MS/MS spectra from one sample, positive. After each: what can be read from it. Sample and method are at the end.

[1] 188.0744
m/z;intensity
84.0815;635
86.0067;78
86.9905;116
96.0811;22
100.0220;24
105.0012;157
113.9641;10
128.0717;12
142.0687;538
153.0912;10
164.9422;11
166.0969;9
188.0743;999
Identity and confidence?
Ion C8H14NO2S+, likely [M+H]+ of C8H13NO2S; structure open. (p = 0.89). Eluted at 2.8 min.
Peaks:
188.0743 C8H14NO2S+ (precursor)
142.0687 C7H12NS+ loss of CH2O2
105.0012 C3H5O2S+ loss of C5H9N
86.9905 C3H3OS+ loss of C5H11NO
86.0067 C3H4NS+ loss of C5H10O2
84.0815 C5H10N+ loss of C3H4O2S
Structure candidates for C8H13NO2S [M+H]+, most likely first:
2-butan-2-yl-4,5-dihydro-1,3-thiazole-4-carboxylic acid, CCC(C)C1=NC(C(=O)O)CS1: 0.34
CCCCC1=NC(C(=O)O)CS1 (in silico): 0.11
none of these: 0.55

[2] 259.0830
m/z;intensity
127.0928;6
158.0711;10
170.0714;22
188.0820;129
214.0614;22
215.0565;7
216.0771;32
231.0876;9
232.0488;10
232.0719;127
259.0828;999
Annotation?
Ion C12H11N4O3+, likely [M+H]+ of C12H10N4O3; structure open. (p = 0.98). Eluted at 3.5 min.
Peaks:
259.0828 C12H11N4O3+ (precursor)
232.0719 C11H10N3O3+ loss of HCN
231.0876 C11H11N4O2+ loss of CO
216.0771 C11H10N3O2+ loss of HNCO
215.0565 C10H7N4O2+ loss of C2H4O
214.0614 C11H8N3O2+ loss of CH3NO
188.0820 C10H10N3O+ loss of C2HNO2
170.0714 C10H8N3+ loss of C2H3NO3
158.0711 C9H8N3+ loss of C3H3NO3
Structure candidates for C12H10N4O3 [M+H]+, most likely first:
8-methoxy-7-methyl-1H-benzo[g]pteridine-2,4-dione, COc1cc2nc3[nH]c(=O)[nH]c(=O)c3nc2cc1C: 0.10
11-hydroxylumichrome, Cc1cc2nc3[nH]c(=O)[nH]c(=O)c3nc2cc1CO: 0.07
none of these: 0.83

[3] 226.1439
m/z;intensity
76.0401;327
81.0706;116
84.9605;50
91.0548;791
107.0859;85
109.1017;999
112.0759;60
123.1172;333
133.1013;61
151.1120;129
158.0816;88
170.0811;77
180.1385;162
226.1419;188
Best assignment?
Ion C12H20NO3+, likely [M+H]+ of C12H19NO3; structure open. (p = 0.75). Eluted at 3.9 min.
Peaks:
226.1419 C12H20NO3+ (precursor)
180.1385 C11H18NO+ loss of CH2O2
170.0811 C8H12NO3+ loss of C4H8
158.0816 C7H12NO3+ loss of C5H8
151.1120 C10H15O+ loss of C2H5NO2
133.1013 C10H13+ loss of C2H7NO3
123.1172 C9H15+ loss of C3H5NO3
112.0759 C6H10NO+ loss of C6H10O2
109.1017 C8H13+ loss of C4H7NO3
107.0859 C8H11+ loss of C4H9NO3
91.0548 C7H7+ loss of C5H13NO3
81.0706 C6H9+ loss of C6H11NO3
76.0401 C2H6NO2+ loss of C10H14O

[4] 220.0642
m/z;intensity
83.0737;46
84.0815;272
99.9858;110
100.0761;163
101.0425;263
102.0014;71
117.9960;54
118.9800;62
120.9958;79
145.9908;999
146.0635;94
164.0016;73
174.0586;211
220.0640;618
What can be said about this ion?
Ion C8H14NO4S+, likely [M+H]+ of C8H13NO4S; structure open. (p = 0.78). Eluted at 4.2 min.
Peaks:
220.0640 C8H14NO4S+ (precursor)
174.0586 C7H12NO2S+ loss of CH2O2
164.0016 C4H6NO4S+ loss of C4H8
146.0635 C6H12NOS+ loss of C2H2O3
145.9908 C4H4NO3S+ loss of C4H10O
120.9958 C3H5O3S+ loss of C5H9NO
118.9800 C3H3O3S+ loss of C5H11NO
117.9960 C3H4NO2S+ loss of C5H10O2
102.0014 C3H4NOS+ loss of C5H10O3
101.0425 C5H9S+ loss of C3H5NO4
100.0761 C5H10NO+ loss of C3H4O3S
99.9858 C3H2NOS+ loss of C5H12O3
84.0815 C5H10N+ loss of C3H4O4S

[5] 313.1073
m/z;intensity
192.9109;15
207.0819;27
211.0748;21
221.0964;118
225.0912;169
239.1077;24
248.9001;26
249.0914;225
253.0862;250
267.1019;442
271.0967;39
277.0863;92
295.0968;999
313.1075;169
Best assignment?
Ion formula C18H17O5+; adduct and structure open. (p = 1.00). Eluted at 5.1 min.
Peaks:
313.1075 C18H17O5+ (precursor)
295.0968 C18H15O4+ loss of H2O
277.0863 C18H13O3+ loss of 2 H2O
267.1019 C17H15O3+ loss of CH2O2
253.0862 C16H13O3+ loss of C2H4O2
249.0914 C17H13O2+ loss of CH2O2 + H2O
225.0912 C15H13O2+ loss of C3H4O3
221.0964 C16H13O+ loss of C2H4O4

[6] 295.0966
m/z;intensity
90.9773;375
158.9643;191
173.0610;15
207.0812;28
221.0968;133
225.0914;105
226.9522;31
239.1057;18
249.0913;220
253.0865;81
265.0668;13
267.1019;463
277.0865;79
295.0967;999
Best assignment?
Ion formula C18H15O4+; adduct and structure open. This ion alone may not settle the call. (p = 0.98). Eluted at 5.1 min.
Peaks:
295.0967 C18H15O4+ (precursor)
277.0865 C18H13O3+ loss of H2O
267.1019 C17H15O3+ loss of CO
253.0865 C16H13O3+ loss of C2H2O
249.0913 C17H13O2+ loss of CH2O2
225.0914 C15H13O2+ loss of C3H2O2
221.0968 C16H13O+ loss of C2H2O3
207.0812 C15H11O+ loss of C3H4O3

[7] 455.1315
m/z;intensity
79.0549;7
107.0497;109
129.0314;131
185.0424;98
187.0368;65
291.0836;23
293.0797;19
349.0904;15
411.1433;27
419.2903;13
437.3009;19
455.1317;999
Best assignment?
Ion C22H24NaO9+, likely [M+Na]+ of C22H24O9; structure open. (p = 0.99). Eluted at 5.7 min.
Peaks:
455.1317 C22H24NaO9+ (precursor)
411.1433 C21H24NaO7+ loss of CO2
349.0904 C15H18NaO8+ loss of C7H6O
293.0797 C16H14NaO4+ loss of C6H10O5
291.0836 C13H16NaO6+ loss of C9H8O3
187.0368 C9H8NaO3+
185.0424 C6H10NaO5+
129.0314 C7H6NaO+
107.0497 C7H7O+
79.0549 C6H7+
Structure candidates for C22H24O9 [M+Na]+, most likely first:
Populoside b, O=C(C=Cc1ccc(O)cc1)OCc1ccccc1OC1OC(CO)C(O)C(O)C1O: 0.38
none of these: 0.62

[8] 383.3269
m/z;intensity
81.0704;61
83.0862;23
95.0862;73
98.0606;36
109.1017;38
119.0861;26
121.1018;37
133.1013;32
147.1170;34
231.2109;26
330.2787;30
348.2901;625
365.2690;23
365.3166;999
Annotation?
Ion C22H43N2O3+, likely [M+H]+ of C22H42N2O3; structure open. (p = 0.94). Eluted at 7.0 min.
Peaks:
365.3166 C22H41N2O2+ loss of H2O
348.2901 C22H38NO2+ loss of H2O + NH3
95.0862 C7H11+
81.0704 C6H9+

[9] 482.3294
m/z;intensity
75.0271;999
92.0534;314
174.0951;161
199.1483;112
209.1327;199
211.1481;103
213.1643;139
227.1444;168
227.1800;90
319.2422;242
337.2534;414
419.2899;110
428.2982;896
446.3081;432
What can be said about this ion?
Ion C27H48NO4S+, likely [M+H]+ of C27H47NO4S; structure open. (p = 0.94). Eluted at 7.8 min.
Peaks:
428.2982 C27H42NOS+ loss of 3 H2O
337.2534 C24H33O+ loss of C3H15NO3S
319.2422 C24H31+ loss of C3H17NO4S
227.1800 C17H23+
227.1444 C16H19O+
213.1643 C16H21+
211.1481 C16H19+
209.1327 C16H17+
199.1483 C15H19+
174.0951 C8H16NOS+
92.0534 C3H10NS+
75.0271 C3H7S+
Structure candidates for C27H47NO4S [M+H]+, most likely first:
CSCCNC(=O)CCC(C)C1CCC2C3C(O)CC4CC(O)CCC4(C)C3CC(O)C12C: 0.45
CSCCNC(=O)CCC(C)C1CCC2C3C(O)C(O)C4CC(O)CCC4(C)C3CCC12C: 0.14
CSCCNC(=O)CCC(C)C1C(O)CC2C3C(O)CC4CC(O)CCC4(C)C3CCC21C (in silico): 0.03
none of these: 0.38

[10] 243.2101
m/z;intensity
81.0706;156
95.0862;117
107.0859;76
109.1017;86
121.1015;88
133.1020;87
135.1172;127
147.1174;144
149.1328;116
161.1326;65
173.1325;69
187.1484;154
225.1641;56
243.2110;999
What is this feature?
Ion formula C18H27+; adduct and structure open. (p = 1.00). Eluted at 8.9 min.
Peaks:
243.2110 C18H27+ (precursor)
187.1484 C14H19+ loss of C4H8
173.1325 C13H17+ loss of C5H10
161.1326 C12H17+ loss of C6H10
149.1328 C11H17+ loss of C7H10
147.1174 C11H15+ loss of C7H12
135.1172 C10H15+ loss of C8H12
133.1020 C10H13+ loss of C8H14
121.1015 C9H13+ loss of C9H14
109.1017 C8H13+ loss of C10H14
107.0859 C8H11+ loss of C10H16
95.0862 C7H11+ loss of C11H16
81.0706 C6H9+ loss of C12H18

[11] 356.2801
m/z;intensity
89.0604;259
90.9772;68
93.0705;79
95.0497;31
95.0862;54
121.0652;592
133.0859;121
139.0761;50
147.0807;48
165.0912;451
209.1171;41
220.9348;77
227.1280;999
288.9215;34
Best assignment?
Ion formula C20H38NO4+; adduct and structure open. Class: Benzene and substituted derivatives. (p = 1.00). Eluted at 9.6 min.
Peaks:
227.1280 C12H19O4+ loss of C8H19N
165.0912 C10H13O2+ loss of C10H25NO2
147.0807 C10H11O+
139.0761 C8H11O2+
121.0652 C8H9O+
95.0862 C7H11+
93.0705 C7H9+

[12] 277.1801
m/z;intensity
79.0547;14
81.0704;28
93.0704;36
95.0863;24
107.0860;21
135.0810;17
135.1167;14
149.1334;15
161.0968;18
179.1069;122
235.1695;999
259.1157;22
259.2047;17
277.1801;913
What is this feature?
Ion formula C17H25O3+; adduct and structure open. (p = 1.00). Eluted at 9.7 min.
Peaks:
277.1801 C17H25O3+ (precursor)
235.1695 C15H23O2+ loss of C2H2O
179.1069 C11H15O2+ loss of C6H10O

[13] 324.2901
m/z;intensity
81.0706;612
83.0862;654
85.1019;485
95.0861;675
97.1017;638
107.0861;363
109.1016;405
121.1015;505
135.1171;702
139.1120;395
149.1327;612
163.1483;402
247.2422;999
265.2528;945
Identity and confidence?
Ion formula C20H38NO2+; adduct and structure open. (p = 0.98). Eluted at 9.9 min.
Peaks:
265.2528 C18H33O+ loss of C2H5NO
247.2422 C18H31+ loss of C2H7NO2
163.1483 C12H19+ loss of C8H19NO2
149.1327 C11H17+ loss of C9H21NO2
139.1120 C9H15O+ loss of C11H23NO
135.1171 C10H15+ loss of C10H23NO2
121.1015 C9H13+
109.1016 C8H13+
107.0861 C8H11+
97.1017 C7H13+
95.0861 C7H11+
85.1019 C6H13+
83.0862 C6H11+
81.0706 C6H9+

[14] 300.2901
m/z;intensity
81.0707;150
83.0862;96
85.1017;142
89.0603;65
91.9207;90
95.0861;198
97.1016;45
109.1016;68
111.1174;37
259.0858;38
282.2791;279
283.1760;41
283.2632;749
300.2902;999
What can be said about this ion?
Ion formula C18H38NO2+; adduct and structure open. (p = 1.00). Eluted at 10.2 min.
Peaks:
300.2902 C18H38NO2+ (precursor)
283.2632 C18H35O2+ loss of NH3
282.2791 C18H36NO+ loss of H2O
111.1174 C8H15+ loss of C10H23NO2
109.1016 C8H13+ loss of C10H25NO2
97.1016 C7H13+
95.0861 C7H11+
85.1017 C6H13+
83.0862 C6H11+
81.0707 C6H9+

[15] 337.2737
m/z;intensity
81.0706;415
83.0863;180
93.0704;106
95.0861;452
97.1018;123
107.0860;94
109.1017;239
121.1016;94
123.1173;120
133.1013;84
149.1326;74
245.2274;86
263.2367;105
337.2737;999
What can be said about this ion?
Ion formula C21H37O3+; adduct and structure open. (p = 1.00). Eluted at 10.2 min.
Peaks:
337.2737 C21H37O3+ (precursor)
263.2367 C18H31O+ loss of C3H6O2
245.2274 C18H29+ loss of C3H8O3
149.1326 C11H17+ loss of C10H20O3
133.1013 C10H13+
123.1173 C9H15+
121.1016 C9H13+
109.1017 C8H13+
107.0860 C8H11+
97.1018 C7H13+
95.0861 C7H11+
93.0704 C7H9+
83.0863 C6H11+
81.0706 C6H9+

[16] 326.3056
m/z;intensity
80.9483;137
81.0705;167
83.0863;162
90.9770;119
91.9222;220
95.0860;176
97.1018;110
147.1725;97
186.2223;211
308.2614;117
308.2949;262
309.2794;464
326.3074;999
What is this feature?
Ion formula C20H40NO2+; adduct and structure open. (p = 1.00). Eluted at 10.3 min.
Peaks:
326.3074 C20H40NO2+ (precursor)
309.2794 C20H37O2+ loss of NH3
308.2949 C20H38NO+ loss of H2O
186.2223 C12H28N+ loss of C8H12O2
97.1018 C7H13+
95.0860 C7H11+
83.0863 C6H11+
81.0705 C6H9+

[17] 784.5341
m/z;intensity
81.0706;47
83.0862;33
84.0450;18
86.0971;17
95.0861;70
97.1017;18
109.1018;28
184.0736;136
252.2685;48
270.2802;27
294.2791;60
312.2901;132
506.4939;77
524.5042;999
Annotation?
Ion C39H79NO12P+, likely [M+H]+ of C39H78NO12P; structure open. (p = 0.98). Eluted at 10.3 min.
Peaks:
524.5042 C33H66NO3+
506.4939 C33H64NO2+
312.2901 C19H38NO2+
294.2791 C19H36NO+
252.2685 C17H34N+
184.0736 C5H15NO4P+
95.0861 C7H11+
81.0706 C6H9+

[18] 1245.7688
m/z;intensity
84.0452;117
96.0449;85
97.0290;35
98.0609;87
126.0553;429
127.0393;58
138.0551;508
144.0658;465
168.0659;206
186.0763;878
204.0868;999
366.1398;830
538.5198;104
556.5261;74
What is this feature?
Ion formula C60H113N2O24+; adduct and structure open. (p = 0.92). Eluted at 10.4 min.
Peaks:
366.1398 C14H24NO10+
204.0868 C8H14NO5+
186.0763 C8H12NO4+
168.0659 C8H10NO3+
144.0658 C6H10NO3+
138.0551 C7H8NO2+
127.0393 C6H7O3+
126.0553 C6H8NO2+
98.0609 C5H8NO+
96.0449 C5H6NO+
84.0452 C4H6NO+

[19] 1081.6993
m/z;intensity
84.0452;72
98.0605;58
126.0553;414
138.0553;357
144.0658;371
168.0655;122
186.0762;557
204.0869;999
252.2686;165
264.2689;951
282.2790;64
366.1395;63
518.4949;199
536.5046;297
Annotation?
Ion formula C54H101N2O19+; adduct and structure open. (p = 0.96). Eluted at 10.4 min.
Peaks:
518.4949 C34H64NO2+
366.1395 C14H24NO10+
282.2790 C18H36NO+
264.2689 C18H34N+
252.2686 C17H34N+
204.0869 C8H14NO5+
186.0762 C8H12NO4+
168.0655 C8H10NO3+
144.0658 C6H10NO3+
138.0553 C7H8NO2+
126.0553 C6H8NO2+
98.0605 C5H8NO+
84.0452 C4H6NO+

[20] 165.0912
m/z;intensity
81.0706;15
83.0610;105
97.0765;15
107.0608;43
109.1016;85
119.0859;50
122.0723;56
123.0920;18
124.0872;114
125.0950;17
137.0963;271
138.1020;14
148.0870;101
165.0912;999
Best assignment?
Ion formula C10H13O2+; adduct and structure open. May be an in-source fragment. (p = 0.99). Eluted at 10.5 min.
Peaks:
165.0912 C10H13O2+ (precursor)
137.0963 C9H13O+ loss of CO
122.0723 C8H10O+•
119.0859 C9H11+ loss of CH2O2
109.1016 C8H13+ loss of C2O2
81.0706 C6H9+ loss of C4H4O2

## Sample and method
Mass spectrometer: Q Exactive
Method: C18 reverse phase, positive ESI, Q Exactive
Run type: blank
Study: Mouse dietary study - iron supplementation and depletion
Keywords: Dietary study, iron, metals
Repository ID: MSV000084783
